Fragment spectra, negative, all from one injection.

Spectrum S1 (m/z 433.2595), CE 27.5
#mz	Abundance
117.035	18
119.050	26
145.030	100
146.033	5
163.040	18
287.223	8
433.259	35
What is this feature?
C25H37O6-; most likely C25H38O6 as [M-H]-. No structure assigned.
Peak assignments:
  m/z 433.259 C25H37O6- (precursor)
  m/z 287.223 C16H31O4-
  m/z 163.040 C9H7O3-
  m/z 145.030 C9H5O2-
  m/z 119.050 C8H7O-
  m/z 117.035 C8H5O-
Structure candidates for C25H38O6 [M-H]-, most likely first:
  O=C(O)CCCCCCCC(O)CCCCCCCOC(=O)C=Cc1ccc(O)cc1 (in silico), p=4%
  O=C(O)CCCCCCCCC(O)CCCCCCOC(=O)C=Cc1ccc(O)cc1 (in silico), p=4%
  O=C(O)CCCCCCCCC(CCCCCCO)OC(=O)C=Cc1ccc(O)cc1 (in silico), p=3%
  something else, p=89%

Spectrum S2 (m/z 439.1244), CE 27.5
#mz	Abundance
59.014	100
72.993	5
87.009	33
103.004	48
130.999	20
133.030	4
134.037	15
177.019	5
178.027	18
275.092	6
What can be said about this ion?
C20H23O11-; most likely C20H24O11 as [M-H]-. No structure assigned.
Peak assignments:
  m/z 275.092 C15H15O5-
  m/z 178.027 C9H6O4-•
  m/z 177.019 C9H5O4-
  m/z 134.037 C8H6O2-•
  m/z 133.030 C8H5O2-
  m/z 130.999 C4H3O5-
  m/z 103.004 C3H3O4-
  m/z 87.009 C3H3O3-
  m/z 72.993 C2HO3-
  m/z 59.014 C2H3O2-

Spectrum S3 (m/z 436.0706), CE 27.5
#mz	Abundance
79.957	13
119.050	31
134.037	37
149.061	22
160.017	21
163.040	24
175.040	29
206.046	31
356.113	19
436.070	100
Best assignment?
C19H18NO9S-; most likely C19H19NO9S as [M-H]-. No structure assigned.
Peak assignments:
  m/z 436.070 C19H18NO9S- (precursor)
  m/z 206.046 C10H8NO4-
  m/z 175.040 C10H7O3-
  m/z 163.040 C9H7O3-
  m/z 149.061 C9H9O2-
  m/z 134.037 C8H6O2-•
  m/z 119.050 C8H7O-
Structure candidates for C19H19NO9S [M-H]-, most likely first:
  COc1cc(C=CC(=O)NC(Cc2ccc(OS(=O)(=O)O)cc2)C(=O)O)ccc1O (in silico), p=13%
  COc1cc(C=CC(=O)NC(Cc2ccc(O)cc2)C(=O)O)ccc1OS(=O)(=O)O (in silico), p=4%
  something else, p=83%

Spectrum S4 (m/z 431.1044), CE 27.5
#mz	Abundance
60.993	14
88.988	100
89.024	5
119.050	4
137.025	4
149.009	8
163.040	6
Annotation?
Level 4: C14H23O15-.
Peak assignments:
  m/z 163.040 C9H7O3-
  m/z 149.009 C4H5O6-
  m/z 137.025 C7H5O3-
  m/z 119.050 C8H7O-
  m/z 89.024 C3H5O3-
  m/z 88.988 C2HO4-
  m/z 60.993 CHO3-

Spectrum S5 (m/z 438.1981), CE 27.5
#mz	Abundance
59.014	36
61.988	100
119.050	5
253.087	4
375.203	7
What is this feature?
Level 4: C18H32NO11-.
Peak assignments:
  m/z 119.050 C8H7O-
  m/z 59.014 C2H3O2-

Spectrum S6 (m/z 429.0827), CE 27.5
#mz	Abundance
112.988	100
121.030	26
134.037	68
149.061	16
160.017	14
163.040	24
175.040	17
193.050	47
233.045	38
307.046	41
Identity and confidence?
C21H17O10-; most likely C21H18O10 as [M-H]-. No structure assigned. Likely class: Cinnamic acids and derivatives.
Peak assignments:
  m/z 233.045 C12H9O5-
  m/z 193.050 C10H9O4-
  m/z 175.040 C10H7O3-
  m/z 163.040 C9H7O3-
  m/z 149.061 C9H9O2-
  m/z 134.037 C8H6O2-•
  m/z 121.030 C7H5O2-
  m/z 112.988 C4HO4-

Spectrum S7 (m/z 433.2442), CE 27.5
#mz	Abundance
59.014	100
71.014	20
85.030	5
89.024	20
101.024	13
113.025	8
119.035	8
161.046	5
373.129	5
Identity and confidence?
Ion formula C21H37O9-; adduct and structure open.
Peak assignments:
  m/z 161.046 C6H9O5-
  m/z 119.035 C4H7O4-
  m/z 113.025 C5H5O3-
  m/z 101.024 C4H5O3-
  m/z 89.024 C3H5O3-
  m/z 85.030 C4H5O2-
  m/z 71.014 C3H3O2-
  m/z 59.014 C2H3O2-

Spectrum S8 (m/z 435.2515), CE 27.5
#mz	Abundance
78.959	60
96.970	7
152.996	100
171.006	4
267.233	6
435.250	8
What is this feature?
Lipid LPA 18:1 (C21H41O7P, [M-H]-), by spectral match. The chain is known only by its carbons and double bonds. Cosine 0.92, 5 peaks.
Peak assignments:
  m/z 435.250 C21H40O7P- (precursor)
  m/z 171.006 C3H8O6P-
  m/z 152.996 C3H6O5P-
  m/z 96.970 H2O4P-
  m/z 78.959 O3P-

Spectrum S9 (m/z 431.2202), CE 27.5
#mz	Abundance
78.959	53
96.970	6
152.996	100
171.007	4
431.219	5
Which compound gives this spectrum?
[M-H]- of LPA 18:3, C21H37O7P.
Peak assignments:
  m/z 431.219 C21H36O7P- (precursor)
  m/z 171.007 C3H8O6P-
  m/z 152.996 C3H6O5P-
  m/z 96.970 H2O4P-
  m/z 78.959 O3P-

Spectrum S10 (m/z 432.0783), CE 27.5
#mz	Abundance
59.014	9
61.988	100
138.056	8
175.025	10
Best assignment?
The ion is best explained as C16H18NO13-.
Peak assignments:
  m/z 175.025 C6H7O6-
  m/z 138.056 C7H8NO2-
  m/z 59.014 C2H3O2-

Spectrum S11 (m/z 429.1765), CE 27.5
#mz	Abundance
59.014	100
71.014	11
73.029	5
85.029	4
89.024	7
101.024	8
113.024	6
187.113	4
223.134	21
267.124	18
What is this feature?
Level 3: related to the [M-H]- ion of 12:4+3O fatty acyl hexoside, O=C(O)CC1CCC(=O)C1CC=CCCOC1OC(CO)C(O)C(O)C1O, with +C2H2O (+42.0106 Da). So [M-H]- of C20H30O10. Treat the relationship as a lead only. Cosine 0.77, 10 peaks.
Peak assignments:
  m/z 113.024 C5H5O3-
  m/z 101.024 C4H5O3-
  m/z 89.024 C3H5O3-
  m/z 85.029 C4H5O2-
  m/z 73.029 C3H5O2-
  m/z 71.014 C3H3O2-
  m/z 59.014 C2H3O2-

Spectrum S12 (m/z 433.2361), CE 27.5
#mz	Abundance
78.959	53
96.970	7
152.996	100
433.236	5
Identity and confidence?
C21H38O7P-; most likely C21H39O7P as [M-H]-. No structure assigned.
Peak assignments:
  m/z 433.236 C21H38O7P- (precursor)
  m/z 152.996 C3H6O5P-
  m/z 96.970 H2O4P-
  m/z 78.959 O3P-

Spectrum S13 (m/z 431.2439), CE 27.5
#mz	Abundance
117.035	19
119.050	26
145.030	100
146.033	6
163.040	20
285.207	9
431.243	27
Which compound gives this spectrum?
C25H35O6-; most likely C25H36O6 as [M-H]-. No structure assigned.
Peak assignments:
  m/z 431.243 C25H35O6- (precursor)
  m/z 163.040 C9H7O3-
  m/z 145.030 C9H5O2-
  m/z 119.050 C8H7O-
  m/z 117.035 C8H5O-

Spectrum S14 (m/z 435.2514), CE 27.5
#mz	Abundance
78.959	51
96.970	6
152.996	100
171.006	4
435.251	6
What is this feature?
[M-H]- of LPA 18:1, C21H41O7P; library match, given at the level the spectrum supports. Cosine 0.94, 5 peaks.
Peak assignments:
  m/z 435.251 C21H40O7P- (precursor)
  m/z 171.006 C3H8O6P-
  m/z 152.996 C3H6O5P-
  m/z 96.970 H2O4P-
  m/z 78.959 O3P-

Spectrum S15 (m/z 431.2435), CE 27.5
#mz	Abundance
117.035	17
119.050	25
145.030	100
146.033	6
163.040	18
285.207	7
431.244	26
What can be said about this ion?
C25H35O6-; most likely C25H36O6 as [M-H]-. No structure assigned.
Peak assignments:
  m/z 431.244 C25H35O6- (precursor)
  m/z 285.207 C16H29O4-
  m/z 163.040 C9H7O3-
  m/z 145.030 C9H5O2-
  m/z 119.050 C8H7O-
  m/z 117.035 C8H5O-

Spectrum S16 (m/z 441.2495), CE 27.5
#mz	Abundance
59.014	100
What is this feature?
Ion formula C23H37O8-; adduct and structure open.
Peak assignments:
  m/z 59.014 C2H3O2-

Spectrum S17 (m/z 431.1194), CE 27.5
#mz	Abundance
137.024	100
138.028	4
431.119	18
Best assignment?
C18H23O12-; most likely C18H24O12 as [M-H]-. No structure assigned. Likely class: Organooxygen compounds.
Peak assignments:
  m/z 431.119 C18H23O12- (precursor)
  m/z 137.024 C7H5O3-

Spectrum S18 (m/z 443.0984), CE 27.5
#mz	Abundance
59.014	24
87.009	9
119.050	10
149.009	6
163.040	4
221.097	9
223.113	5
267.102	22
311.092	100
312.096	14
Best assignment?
C22H19O10-; most likely C22H20O10 as [M-H]-. No structure assigned.
Peak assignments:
  m/z 311.092 C18H15O5-
  m/z 267.102 C17H15O3-
  m/z 223.113 C16H15O-
  m/z 221.097 C16H13O-
  m/z 163.040 C9H7O3-
  m/z 149.009 C4H5O6-
  m/z 119.050 C8H7O-
  m/z 87.009 C3H3O3-
  m/z 59.014 C2H3O2-

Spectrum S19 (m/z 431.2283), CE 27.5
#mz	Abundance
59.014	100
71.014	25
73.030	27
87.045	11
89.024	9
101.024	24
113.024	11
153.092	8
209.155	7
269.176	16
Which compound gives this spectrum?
Level 3: related to the [M+CH3COO]- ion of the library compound, CC(O)C=CC1C(C)C(OC2OC(CO)C(O)C(O)C2O)C(O)CC1(C)C, with -H2O (-18.0106 Da). Ion formula C21H35O9-. The formula is firmer than the structure.
Peak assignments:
  m/z 269.176 C15H25O4-
  m/z 209.155 C13H21O2-
  m/z 113.024 C5H5O3-
  m/z 101.024 C4H5O3-
  m/z 89.024 C3H5O3-
  m/z 73.030 C3H5O2-
  m/z 71.014 C3H3O2-
  m/z 59.014 C2H3O2-

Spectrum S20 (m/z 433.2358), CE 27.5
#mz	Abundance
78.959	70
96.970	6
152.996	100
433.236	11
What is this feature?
C21H38O7P-; most likely C21H39O7P as [M-H]-. No structure assigned. Likely class: Glycerophospholipids.
Peak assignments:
  m/z 433.236 C21H38O7P- (precursor)
  m/z 152.996 C3H6O5P-
  m/z 96.970 H2O4P-
  m/z 78.959 O3P-

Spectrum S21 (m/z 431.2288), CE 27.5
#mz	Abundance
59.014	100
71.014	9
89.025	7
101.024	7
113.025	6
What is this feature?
Ion formula C21H35O9-; adduct and structure open.
Peak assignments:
  m/z 113.025 C5H5O3-
  m/z 101.024 C4H5O3-
  m/z 89.025 C3H5O3-
  m/z 71.014 C3H3O2-
  m/z 59.014 C2H3O2-

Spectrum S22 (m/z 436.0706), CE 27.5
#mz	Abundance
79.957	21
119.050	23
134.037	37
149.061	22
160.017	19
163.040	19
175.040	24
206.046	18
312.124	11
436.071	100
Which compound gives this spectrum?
C19H18NO9S-; most likely C19H19NO9S as [M-H]-. No structure assigned.
Peak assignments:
  m/z 436.071 C19H18NO9S- (precursor)
  m/z 312.124 C18H18NO4-
  m/z 206.046 C10H8NO4-
  m/z 175.040 C10H7O3-
  m/z 163.040 C9H7O3-
  m/z 149.061 C9H9O2-
  m/z 134.037 C8H6O2-•
  m/z 119.050 C8H7O-
Structure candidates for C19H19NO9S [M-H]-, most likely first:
  COc1cc(C=CC(=O)NC(Cc2ccc(OS(=O)(=O)O)cc2)C(=O)O)ccc1O (in silico), p=13%
  COc1cc(C=CC(=O)NC(Cc2ccc(O)cc2)C(=O)O)ccc1OS(=O)(=O)O (in silico), p=4%
  something else, p=83%

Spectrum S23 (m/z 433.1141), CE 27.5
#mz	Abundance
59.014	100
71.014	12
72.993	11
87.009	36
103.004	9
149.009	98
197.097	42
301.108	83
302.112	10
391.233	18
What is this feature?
C21H21O10-; most likely C21H22O10 as [M-H]-. No structure assigned.
Peak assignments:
  m/z 301.108 C17H17O5-
  m/z 197.097 C14H13O-
  m/z 149.009 C4H5O6-
  m/z 103.004 C3H3O4-
  m/z 87.009 C3H3O3-
  m/z 72.993 C2HO3-
  m/z 71.014 C3H3O2-
  m/z 59.014 C2H3O2-

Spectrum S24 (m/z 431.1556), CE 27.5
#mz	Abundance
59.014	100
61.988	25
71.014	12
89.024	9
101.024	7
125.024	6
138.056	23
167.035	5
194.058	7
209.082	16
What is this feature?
Ion formula C19H27O11-; adduct and structure open. Likely class: Organooxygen compounds.
Peak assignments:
  m/z 209.082 C11H13O4-
  m/z 167.035 C8H7O4-
  m/z 125.024 C6H5O3-
  m/z 101.024 C4H5O3-
  m/z 89.024 C3H5O3-
  m/z 71.014 C3H3O2-
  m/z 59.014 C2H3O2-

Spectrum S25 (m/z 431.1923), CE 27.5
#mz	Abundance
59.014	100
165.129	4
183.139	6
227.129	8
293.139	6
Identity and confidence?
Ion formula C20H31O10-; adduct and structure open.
Peak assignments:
  m/z 293.139 C16H21O5-
  m/z 227.129 C12H19O4-
  m/z 183.139 C11H19O2-
  m/z 165.129 C11H17O-
  m/z 59.014 C2H3O2-

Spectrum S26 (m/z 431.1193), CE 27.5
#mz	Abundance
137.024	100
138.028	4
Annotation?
C18H23O12-; most likely C18H24O12 as [M-H]-. No structure assigned.
Peak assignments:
  m/z 137.024 C7H5O3-
Structure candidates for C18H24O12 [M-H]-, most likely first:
  O=C(OC1OC(COC2OCC(O)C(O)C2O)C(O)C(O)C1O)c1ccc(O)cc1 (in silico), p=6%
  O=C(O)c1ccc(OC2OC(COC3OCC(O)(CO)C3O)C(O)C(O)C2O)cc1, p=4%
  Apiosylglucosyl 4-hydroxybenzoate, O=C(OC1OC(COC2OCC(O)(CO)C2O)C(O)C(O)C1O)c1ccc(O)cc1, p=4%
  O=C(O)c1ccc(OC2OC(COC3OCC(O)C(O)C3O)C(O)C(O)C2O)cc1 (in silico), p=3%
  something else, p=83%

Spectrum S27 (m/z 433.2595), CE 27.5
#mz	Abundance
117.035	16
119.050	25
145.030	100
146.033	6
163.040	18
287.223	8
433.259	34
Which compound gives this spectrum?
C25H37O6-; most likely C25H38O6 as [M-H]-. No structure assigned.
Peak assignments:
  m/z 433.259 C25H37O6- (precursor)
  m/z 287.223 C16H31O4-
  m/z 163.040 C9H7O3-
  m/z 145.030 C9H5O2-
  m/z 119.050 C8H7O-
  m/z 117.035 C8H5O-
Structure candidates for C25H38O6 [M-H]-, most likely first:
  O=C(O)CCCCCCCC(O)CCCCCCCOC(=O)C=Cc1ccc(O)cc1 (in silico), p=4%
  O=C(O)CCCCCCCCC(O)CCCCCCOC(=O)C=Cc1ccc(O)cc1 (in silico), p=4%
  O=C(O)CCCCCCCCC(CCCCCCO)OC(=O)C=Cc1ccc(O)cc1 (in silico), p=3%
  something else, p=89%

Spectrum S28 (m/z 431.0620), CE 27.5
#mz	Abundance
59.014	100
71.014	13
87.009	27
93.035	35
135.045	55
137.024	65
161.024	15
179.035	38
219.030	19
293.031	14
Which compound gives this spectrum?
C20H15O11-; most likely C20H16O11 as [M-H]-. No structure assigned.
Peak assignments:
  m/z 293.031 C13H9O8-
  m/z 219.030 C11H7O5-
  m/z 179.035 C9H7O4-
  m/z 161.024 C9H5O3-
  m/z 137.024 C7H5O3-
  m/z 135.045 C8H7O2-
  m/z 93.035 C6H5O-
  m/z 87.009 C3H3O3-
  m/z 71.014 C3H3O2-
  m/z 59.014 C2H3O2-
Structure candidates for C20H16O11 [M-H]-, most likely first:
  O=C(C=Cc1ccc(O)c(O)c1)OC(C(=O)O)C(OC(=O)c1ccc(O)cc1)C(=O)O (in silico), p=18%
  something else, p=82%

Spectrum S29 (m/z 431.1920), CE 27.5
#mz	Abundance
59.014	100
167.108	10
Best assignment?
Ion formula C20H31O10-; adduct and structure open.
Peak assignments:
  m/z 167.108 C10H15O2-
  m/z 59.014 C2H3O2-

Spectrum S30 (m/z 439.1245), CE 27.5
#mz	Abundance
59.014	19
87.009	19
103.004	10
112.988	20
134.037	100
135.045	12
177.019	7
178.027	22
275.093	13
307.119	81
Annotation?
C20H23O11-; most likely C20H24O11 as [M-H]-. No structure assigned.
Peak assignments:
  m/z 307.119 C16H19O6-
  m/z 275.093 C15H15O5-
  m/z 178.027 C9H6O4-•
  m/z 177.019 C9H5O4-
  m/z 135.045 C8H7O2-
  m/z 134.037 C8H6O2-•
  m/z 112.988 C4HO4-
  m/z 103.004 C3H3O4-
  m/z 87.009 C3H3O3-
  m/z 59.014 C2H3O2-

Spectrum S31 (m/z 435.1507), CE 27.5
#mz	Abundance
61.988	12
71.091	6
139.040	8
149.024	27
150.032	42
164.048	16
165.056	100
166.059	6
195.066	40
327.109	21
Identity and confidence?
Ion formula C18H27O12-; adduct and structure open.
Peak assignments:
  m/z 327.109 C15H19O8-
  m/z 195.066 C10H11O4-
  m/z 165.056 C9H9O3-
  m/z 164.048 C9H8O3-•
  m/z 150.032 C8H6O3-•
  m/z 149.024 C8H5O3-
  m/z 139.040 C7H7O3-

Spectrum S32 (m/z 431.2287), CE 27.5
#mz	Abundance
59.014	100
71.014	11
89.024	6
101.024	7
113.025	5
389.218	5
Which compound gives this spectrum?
Ion formula C21H35O9-; adduct and structure open.
Peak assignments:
  m/z 113.025 C5H5O3-
  m/z 101.024 C4H5O3-
  m/z 89.024 C3H5O3-
  m/z 71.014 C3H3O2-
  m/z 59.014 C2H3O2-

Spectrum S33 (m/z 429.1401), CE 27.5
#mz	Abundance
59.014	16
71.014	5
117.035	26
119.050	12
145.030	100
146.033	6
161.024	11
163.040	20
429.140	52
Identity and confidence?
C19H25O11-; most likely C19H26O11 as [M-H]-. No structure assigned.
Peak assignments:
  m/z 429.140 C19H25O11- (precursor)
  m/z 163.040 C9H7O3-
  m/z 161.024 C9H5O3-
  m/z 145.030 C9H5O2-
  m/z 119.050 C8H7O-
  m/z 117.035 C8H5O-
  m/z 71.014 C3H3O2-
  m/z 59.014 C2H3O2-
Structure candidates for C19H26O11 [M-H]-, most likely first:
  O=C(C=Cc1ccc(O)cc1)OCC1OC(OCC(O)C(O)CO)C(O)C(O)C1O (in silico), p=9%
  O=C(C=Cc1ccc(O)cc1)OC1C(CO)OC(OCC(O)C(O)CO)C(O)C1O (in silico), p=4%
  something else, p=87%

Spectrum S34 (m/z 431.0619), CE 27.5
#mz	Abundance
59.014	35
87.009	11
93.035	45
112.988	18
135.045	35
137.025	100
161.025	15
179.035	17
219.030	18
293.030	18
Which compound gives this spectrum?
C20H15O11-; most likely C20H16O11 as [M-H]-. No structure assigned. Likely class: Carboxylic acids and derivatives.
Peak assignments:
  m/z 293.030 C13H9O8-
  m/z 219.030 C11H7O5-
  m/z 179.035 C9H7O4-
  m/z 161.025 C9H5O3-
  m/z 137.025 C7H5O3-
  m/z 135.045 C8H7O2-
  m/z 112.988 C4HO4-
  m/z 93.035 C6H5O-
  m/z 87.009 C3H3O3-
  m/z 59.014 C2H3O2-
Structure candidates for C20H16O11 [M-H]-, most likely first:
  O=C(C=Cc1ccc(O)c(O)c1)OC(C(=O)O)C(OC(=O)c1ccc(O)cc1)C(=O)O (in silico), p=18%
  something else, p=82%

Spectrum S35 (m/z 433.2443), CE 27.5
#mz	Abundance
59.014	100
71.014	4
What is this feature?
Ion formula C21H37O9-; adduct and structure open.
Peak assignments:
  m/z 71.014 C3H3O2-
  m/z 59.014 C2H3O2-

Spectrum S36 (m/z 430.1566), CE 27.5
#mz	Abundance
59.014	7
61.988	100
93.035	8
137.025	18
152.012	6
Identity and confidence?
The ion is best explained as C15H28NO13-.
Peak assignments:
  m/z 137.025 C7H5O3-
  m/z 93.035 C6H5O-
  m/z 59.014 C2H3O2-

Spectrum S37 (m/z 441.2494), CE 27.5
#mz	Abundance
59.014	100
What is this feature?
Ion formula C23H37O8-; adduct and structure open.
Peak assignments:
  m/z 59.014 C2H3O2-

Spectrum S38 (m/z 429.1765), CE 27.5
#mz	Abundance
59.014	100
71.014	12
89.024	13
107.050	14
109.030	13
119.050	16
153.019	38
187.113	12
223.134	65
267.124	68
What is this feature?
C20H29O10-; most likely C20H30O10 as [M-H]-. No structure assigned.
Peak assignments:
  m/z 267.124 C14H19O5-
  m/z 223.134 C13H19O3-
  m/z 187.113 C13H15O-
  m/z 153.019 C7H5O4-
  m/z 119.050 C8H7O-
  m/z 109.030 C6H5O2-
  m/z 107.050 C7H7O-
  m/z 89.024 C3H5O3-
  m/z 71.014 C3H3O2-
  m/z 59.014 C2H3O2-

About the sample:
Organism listed for the study: Pterocarpus macrocarpus
Acquired on: Q Exactive
Title: Reference metabolome of Pterocarpus macrocarpus, several tissues, redundant spectra removed
